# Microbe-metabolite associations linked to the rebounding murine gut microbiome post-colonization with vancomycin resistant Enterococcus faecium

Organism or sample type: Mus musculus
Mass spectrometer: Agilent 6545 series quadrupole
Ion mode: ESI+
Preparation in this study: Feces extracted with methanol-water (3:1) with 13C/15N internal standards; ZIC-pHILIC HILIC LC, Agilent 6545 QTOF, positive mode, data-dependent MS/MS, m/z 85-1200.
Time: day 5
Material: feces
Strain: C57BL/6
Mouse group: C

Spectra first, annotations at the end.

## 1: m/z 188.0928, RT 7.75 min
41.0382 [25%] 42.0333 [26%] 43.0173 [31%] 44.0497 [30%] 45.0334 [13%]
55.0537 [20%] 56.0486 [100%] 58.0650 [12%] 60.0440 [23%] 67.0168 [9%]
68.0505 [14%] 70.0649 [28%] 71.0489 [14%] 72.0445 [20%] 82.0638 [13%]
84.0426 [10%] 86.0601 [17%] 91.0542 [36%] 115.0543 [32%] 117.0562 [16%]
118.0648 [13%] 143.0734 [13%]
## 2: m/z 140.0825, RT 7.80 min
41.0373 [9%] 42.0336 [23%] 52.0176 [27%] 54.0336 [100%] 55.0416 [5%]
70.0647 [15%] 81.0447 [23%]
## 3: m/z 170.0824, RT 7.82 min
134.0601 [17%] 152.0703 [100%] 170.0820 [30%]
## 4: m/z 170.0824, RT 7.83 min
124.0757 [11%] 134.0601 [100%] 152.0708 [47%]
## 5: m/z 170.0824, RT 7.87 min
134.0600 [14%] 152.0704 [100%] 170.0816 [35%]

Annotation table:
1 (188.0928): Composition C8H14NO4+; not identified further. Confidence 0.99.
Peak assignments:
  m/z 117.0562 C8H7N+•
  m/z 91.0542 C7H7+ loss of CH7NO4
  m/z 86.0601 C4H8NO+ loss of C4H6O3
  m/z 72.0445 C3H6NO+ loss of C5H8O3
  m/z 71.0489 C4H7O+ loss of C4H7NO3
  m/z 70.0649 C4H8N+ loss of C4H6O4
  m/z 67.0168 C4H3O+ loss of C4H11NO3
  m/z 60.0440 C2H6NO+ loss of C6H8O3
  m/z 58.0650 C3H8N+ loss of C5H6O4
  m/z 56.0486 C3H6N+ loss of C5H8O4
  m/z 55.0537 C4H7+ loss of C4H7NO4
  m/z 45.0334 C2H5O+ loss of C6H9NO3
  m/z 44.0497 C2H6N+ loss of C6H8O4
  m/z 43.0173 C2H3O+ loss of C6H11NO3
  m/z 42.0333 C2H4N+ loss of C6H10O4
  m/z 41.0382 C3H5+ loss of C5H9NO4
2 (140.0825): Composition C6H10N3O+; not identified further.
Possible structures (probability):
  6-amino-3,5-dimethyl-1H-pyrimidin-3-ium-2-one, Cc1c[n+](C)c(=O)[nH]c1N as [M+H]+ (0.41)
  4-Amino-5-hydroxymethyl-2-methylpyrimidine, Cc1ncc(CO)c(=N)[nH]1 as [M+H]+ (0.22)
  4-amino-5,6-dimethyl-1H-pyrimidin-2-one, Cc1[nH]c(=O)nc(N)c1C as [M+H]+ (0.08)
  other (0.29)
Peak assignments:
  m/z 81.0447 C4H5N2+ loss of C2H5NO
  m/z 70.0647 C4H8N+ loss of C2H2N2O
  m/z 54.0336 C3H4N+ loss of C3H6N2O
  m/z 52.0176 C3H2N+ loss of C3H8N2O
  m/z 42.0336 C2H4N+ loss of C4H6N2O
3 (170.0824): [M+H]+ of C8H11NO3: pyridoxine, Cc1ncc(CO)c(CO)c1O. Class: Pyridines and derivatives. Confidence 0.91.
Possible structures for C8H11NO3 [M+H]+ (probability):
  pyridoxine, Cc1ncc(CO)c(CO)c1O (0.91)
  other (0.09)
Peak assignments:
  m/z 170.0820 precursor
  m/z 152.0703 C8H10NO2+ loss of H2O
  m/z 134.0601 C8H8NO+ loss of 2 H2O
4 (170.0824): Putatively pyridoxine (C8H11NO3, [M+H]+): Cc1ncc(CO)c(CO)c1O. Class: Pyridines and derivatives.
Peak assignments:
  m/z 152.0708 C8H10NO2+ loss of H2O
  m/z 134.0601 C8H8NO+ loss of 2 H2O
  m/z 124.0757 C7H10NO+ loss of CH2O2
5 (170.0824): Composition C8H12NO3+; not identified further. Class: Pyridines and derivatives. Possibly formed in the source. Confidence 1.00.
Peak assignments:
  m/z 170.0816 precursor
  m/z 152.0704 C8H10NO2+ loss of H2O
  m/z 134.0600 C8H8NO+ loss of 2 H2O
